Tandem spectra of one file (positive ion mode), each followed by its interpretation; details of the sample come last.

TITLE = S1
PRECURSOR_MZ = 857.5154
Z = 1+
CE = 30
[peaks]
283.0192  100 "C6H13NaO9P+"
575.5071  11
95.0865  6 "C7H11+"
386.1404  6
98.8768  6
$$$$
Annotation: [M+Na]+ of PI 34:2, C43H79O13P. Confidence 0.94. Retention 1850 s.

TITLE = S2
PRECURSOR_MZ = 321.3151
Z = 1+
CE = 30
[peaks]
111.1176  100 "C8H15+"
321.3156  84 "C22H41O+ precursor"
69.0707  66 "C5H9+"
97.1020  58 "C7H13+"
83.0864  45 "C6H11+"
95.0864  43 "C7H11+"
81.0706  38 "C6H9+"
109.1022  26 "C8H13+"
149.0239  26
112.1210  25
303.3049  24 "C22H39+ (H2O lost)"
67.0552  20 "C5H7+"
57.0708  19 "C4H9+"
123.1175  18 "C9H15+"
71.0862  17 "C5H11+"
90.9773  15
121.1021  14 "C9H13+"
135.1171  14 "C10H15+"
137.1332  12 "C10H17+"
199.1698  12
55.0550  10 "C4H7+"
129.1277  10 "C8H17O+"
122.9248  9
149.1319  9 "C11H17+"
85.1017  8 "C6H13+"
111.0811  8 "C7H11O+"
125.1338  8 "C9H17+"
163.1479  8 "C12H19+"
138.9517  7
177.1658  7
139.1107  7
288.8074  7
$$$$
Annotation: Composition C22H41O+; not identified further. May be an in-source fragment. Confidence 0.99. Retention 1555 s.

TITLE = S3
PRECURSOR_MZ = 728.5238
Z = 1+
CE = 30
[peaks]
184.0736  100 "C5H15NO4P+"
86.0971  8 "C5H12N+"
291.0338  6
498.4565  6
298.0775  5
393.8339  5
389.8875  5
167.8992  5
69.0250  4
$$$$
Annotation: [M+H]+ of PC 32:3, C40H74NO8P (rule-based lipid annotation). Only the total of carbons and double bonds is known. Retention 1743 s.

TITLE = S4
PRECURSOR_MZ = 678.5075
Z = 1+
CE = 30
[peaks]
184.0738  100 "C5H15NO4P+"
139.0730  11
86.0973  8 "C5H12N+"
185.0768  8
127.0731  7
305.1075  4
$$$$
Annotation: Fragments are those of a phosphatidylcholine. Mass fits PC 28:0, C36H72NO8P, as [M+H]+. Retention 1764 s.

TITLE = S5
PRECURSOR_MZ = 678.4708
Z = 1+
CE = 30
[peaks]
184.0736  100 "C5H15NO4P+"
185.0766  6
86.0972  5 "C5H12N+"
125.0003  2
251.8257  2
209.7516  2
374.9929  2
$$$$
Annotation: Composition C35H69NO9P+; not identified further. Likely class: Glycerophospholipids. Confidence 0.98. Retention 1253 s.

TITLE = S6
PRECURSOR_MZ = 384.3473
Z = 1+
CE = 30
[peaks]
338.3422  100 "C22H44NO+ (CH2O2 lost)"
97.1017  82 "C7H13+"
321.3159  58 "C22H41O+ (CH5NO2 lost)"
303.3043  46
83.0861  45 "C6H11+"
111.1173  45 "C8H15+"
174.9852  44
109.1016  44 "C8H13+"
57.0708  42 "C4H9+"
217.0322  40
95.0860  39 "C7H11+"
81.0707  39 "C6H9+"
71.0863  37 "C5H11+"
149.1327  34 "C11H17+"
135.1172  34 "C10H15+"
339.3436  30
69.0708  28 "C5H9+"
163.1489  26 "C12H19+"
114.0917  26 "C6H12NO+"
322.3200  25
67.0547  24 "C5H7+"
121.1013  22 "C9H13+"
123.1176  21 "C9H15+"
111.0809  18 "C7H11O+"
125.0959  18 "C8H13O+"
100.0766  18 "C5H10NO+"
139.1119  16 "C9H15O+"
55.0550  16 "C4H7+"
156.1385  15 "C9H18NO+"
282.9131  15
97.0655  15 "C6H9O+"
157.0167  14
142.1226  14 "C8H16NO+"
159.2000  14
85.1021  12 "C6H13+"
$$$$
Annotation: C23H46NO3+; most likely C23H45NO3 as [M+H]+. No structure assigned. Confidence 0.92. Retention 1232 s.
Candidates for C23H45NO3 [M+H]+, with the chance of each: 23-amino-23-oxotricosanoic acid, NC(=O)CCCCCCCCCCCCCCCCCCCCCC(=O)O (14%); other (86%)

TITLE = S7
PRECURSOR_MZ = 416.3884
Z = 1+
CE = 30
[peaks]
81.0707  100 "C6H9+"
95.0862  75 "C7H11+"
121.1018  52 "C9H13+"
123.1174  38 "C9H15+"
135.1171  32 "C10H15+"
107.0863  31 "C8H11+"
112.8961  25
149.1326  25 "C11H17+"
191.8706  21
129.9979  20
76.9047  20
356.7995  20
78.9569  19
90.9777  18
151.9919  18
163.1484  18 "C12H19+"
224.7869  16
$$$$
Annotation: Composition C28H50NO+; not identified further. Confidence 0.99. Retention 1762 s.

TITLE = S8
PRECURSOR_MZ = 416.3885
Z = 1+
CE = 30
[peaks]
81.0707  100 "C6H9+"
95.0861  81 "C7H11+"
121.1016  52 "C9H13+"
109.1017  48 "C8H13+"
149.1329  44 "C11H17+"
107.0861  41 "C8H11+"
123.1175  31 "C9H15+"
135.1173  29 "C10H15+"
93.0704  28 "C7H9+"
163.1483  26 "C12H19+"
69.0706  20 "C5H9+"
350.2083  20
90.9778  20
137.1324  18 "C10H17+"
251.9313  18
102.0021  16
105.8566  15
80.0338  14
53.8973  14
66.0777  14
$$$$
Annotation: Composition C28H50NO+; not identified further. Confidence 0.99. Retention 1793 s.

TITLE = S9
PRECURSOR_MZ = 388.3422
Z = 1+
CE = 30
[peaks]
147.0654  100 "C6H11O4+"
129.0551  99 "C6H9O3+"
101.0604  34 "C5H9O2+"
71.0863  32 "C5H11+"
171.1024  29 "C9H15O3+"
111.0449  29 "C6H7O2+"
57.0708  14 "C4H9+ (*CCCC)"
130.0585  10
189.1122  9 "C9H17O4+"
133.0866  9
148.0701  7
385.4717  7
164.0116  7
$$$$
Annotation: C22H42O4, seen as [M+NH4]+; assigned to Di(2-ethylhexyl) adipate, CCCCC(CC)COC(=O)CCCCC(=O)OCC(CC)CCCC. Confidence 0.92. Retention 1394 s.
Candidates for C22H42O4 [M+NH4]+, with the chance of each: Di(2-ethylhexyl) adipate, CCCCC(CC)COC(=O)CCCCC(=O)OCC(CC)CCCC (92%); other (8%)

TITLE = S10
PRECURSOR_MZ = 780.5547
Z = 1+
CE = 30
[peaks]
184.0737  100 "C5H15NO4P+"
86.0972  7 "C5H12N+"
185.0768  4
$$$$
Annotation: Level 3: PC 36:5 | C44H78NO8P | [M+H]+. Retention 1807 s.

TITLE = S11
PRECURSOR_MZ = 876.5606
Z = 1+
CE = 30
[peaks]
599.5039  100 "C39H67O4+"
81.0707  49 "C6H9+"
95.0863  37 "C7H11+"
67.0551  36 "C5H7+"
600.5051  34
109.1018  27 "C8H13+"
263.2373  21 "C18H31O+"
123.1175  19 "C9H15+"
93.0707  17 "C7H9+"
121.1018  16 "C9H13+"
107.0863  11 "C8H11+"
133.1018  11 "C10H13+"
69.0707  9 "C5H9+"
119.0862  8 "C9H11+"
135.1173  8 "C10H15+"
147.1174  8 "C11H15+"
91.0548  7 "C7H7+"
245.2265  7 "C18H29+"
83.0863  7 "C6H11+"
79.0550  6 "C6H7+"
137.1326  6 "C10H17+"
163.1482  6 "C12H19+"
97.1017  6 "C7H13+"
149.1331  6 "C11H17+"
105.0706  5 "C8H9+"
175.1488  5 "C13H19+"
161.1327  5 "C12H17+"
337.2735  5
351.0997  5 "C17H20O6P+"
133.9657  4
65.0389  3
$$$$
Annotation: Fragments are those of a phosphatidylinositol. Mass fits PI 36:4, C45H79O13P, as [M+NH4]+. Retention 1773 s.

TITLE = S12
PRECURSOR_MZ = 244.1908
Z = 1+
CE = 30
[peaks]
163.1485  100 "C12H19+ (CH7NO3 lost)"
181.1591  89 "C12H21O+ (CH5NO2 lost)"
81.0706  76 "C6H9+"
97.1017  71 "C7H13+"
83.0863  70 "C6H11+"
107.0861  62 "C8H11+"
161.9701  49
121.1016  45 "C9H13+"
69.0706  42 "C5H9+"
226.1803  38 "C13H24NO2+ (H2O lost)"
95.0859  34 "C7H11+"
158.0115  31
93.0702  30 "C7H9+"
204.0173  24
113.9643  22
114.9566  22
141.9593  21
178.9582  21
115.9647  20
111.1173  19 "C8H15+"
164.1521  18
101.9502  18
67.0549  18 "C5H7+"
131.0862  17 "C10H11+"
57.0707  17 "C4H9+"
109.1021  17 "C8H13+"
180.0175  17
132.9677  15
55.0549  15 "C4H7+"
125.0964  14 "C8H13O+"
159.9699  14
90.9481  13
79.0549  13 "C6H7+"
169.8978  12
123.1171  11 "C9H15+"
191.0091  11
$$$$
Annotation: Composition C13H26NO3+; not identified further. Confidence 0.97. Retention 1243 s.

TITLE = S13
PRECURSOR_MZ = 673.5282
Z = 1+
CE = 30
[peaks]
184.0737  100 "C5H15NO4P+"
86.0971  8 "C5H12N+"
185.0755  4
639.6113  3
125.0001  3
572.8297  3
437.5371  2
140.0137  2
136.9926  2
$$$$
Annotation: Lipid: SM 32:2;O2 (C37H73N2O6P, [M+H]+). Retention 1697 s.

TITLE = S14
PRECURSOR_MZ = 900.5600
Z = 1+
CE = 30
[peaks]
337.2744  100 "C21H37O3+"
623.5022  85 "C34H72O7P+"
81.0706  70 "C6H9+"
95.0860  66 "C7H11+"
624.5046  48
119.0859  44 "C9H11+"
67.0551  41 "C5H7+"
91.0549  36 "C7H7+"
79.0550  33 "C6H7+"
93.0706  32 "C7H9+"
189.1635  29 "C14H21+"
121.1015  29 "C9H13+"
109.1023  28 "C8H13+"
647.0646  26
127.8990  26
69.0705  26 "C5H9+"
448.6688  26
278.9879  24
430.8442  23
201.7624  23
$$$$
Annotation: Composition C47H83NO13P+; not identified further. Likely class: Glycerophospholipids. Confidence 0.93. Retention 1764 s.

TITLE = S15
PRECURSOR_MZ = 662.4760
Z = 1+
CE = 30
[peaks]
521.4587  100 "C33H61O4+"
522.4606  55
95.0862  47 "C7H11+"
81.0705  33 "C6H9+"
71.0862  27 "C5H11+"
109.1017  26 "C8H13+"
57.0709  24 "C4H9+"
135.1171  20 "C10H15+"
97.1019  19 "C7H13+"
265.2516  18
435.6834  15
287.1649  14 "C18H23O3+"
226.2163  14 "C14H28NO+"
183.1754  14 "C12H23O+"
83.0857  13 "C6H11+"
141.9657  13
135.9388  12
169.8957  12
121.1020  11 "C9H13+"
122.0644  11
$$$$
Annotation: Level 3: PE 30:1 | C35H68NO8P | [M+H]+. Retention 1826 s.

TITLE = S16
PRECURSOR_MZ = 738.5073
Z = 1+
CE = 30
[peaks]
597.4876  100
81.0705  80 "C6H9+"
67.0550  79 "C5H7+"
159.9189  75
501.1785  72
185.1877  67
716.1741  65
696.4771  63
165.9444  62
95.0858  61 "C7H11+"
295.3311  59
608.7553  59
107.1187  55
$$$$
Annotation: Lipid: PE 36:5 (C41H72NO8P, [M+H]+). Retention 1842 s.

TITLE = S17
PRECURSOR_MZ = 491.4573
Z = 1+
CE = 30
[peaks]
154.1230  100 "C9H16NO+"
171.1496  70 "C9H19N2O+"
155.1267  9
172.1534  7
56.0503  5 "C3H6N+"
109.1018  3
69.0705  3
101.0563  2
298.2074  2
$$$$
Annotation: Composition C31H59N2O2+; not identified further. Confidence 0.98. Retention 1476 s.

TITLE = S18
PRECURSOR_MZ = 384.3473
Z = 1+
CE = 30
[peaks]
338.3422  100 "C22H44NO+ (CH2O2 lost)"
97.1018  50 "C7H13+"
321.3152  45 "C22H41O+ (CH5NO2 lost)"
95.0860  39 "C7H11+"
83.0863  38 "C6H11+"
303.3049  35 "C22H39+ (CH7NO3 lost)"
111.1176  35 "C8H15+"
71.0862  33 "C5H11+"
135.1172  28 "C10H15+"
339.3463  28
69.0706  27 "C5H9+"
81.0707  27 "C6H9+"
109.1018  27 "C8H13+"
57.0708  26 "C4H9+"
217.0315  21
85.1018  20 "C6H13+"
174.9854  19
97.0654  18 "C6H9O+"
123.1170  17 "C9H15+"
114.0918  17 "C6H12NO+"
67.0548  17 "C5H7+"
139.1121  16 "C9H15O+"
156.1395  15 "C9H18NO+"
121.1012  14 "C9H13+"
149.1327  14 "C11H17+"
100.0762  14 "C5H10NO+"
86.0610  12 "C4H8NO+"
125.1331  12 "C9H17+"
111.0806  12 "C7H11O+"
137.1335  11 "C10H17+"
125.0969  11 "C8H13O+"
90.9776  11
107.0864  11 "C8H11+"
91.1117  10
254.2480  9 "C16H32NO+"
109.9347  9
$$$$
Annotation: C23H46NO3+; most likely C23H45NO3 as [M+H]+. No structure assigned. Confidence 0.97. Retention 1198 s.

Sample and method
Organism listed for the study: Reticulitermes speratus
Mass spectrometer: Q Exactive
Sample: tissue: Worker midgut content; isolate: WMC_MT548; organism: Reticulitermes speratus
Accession: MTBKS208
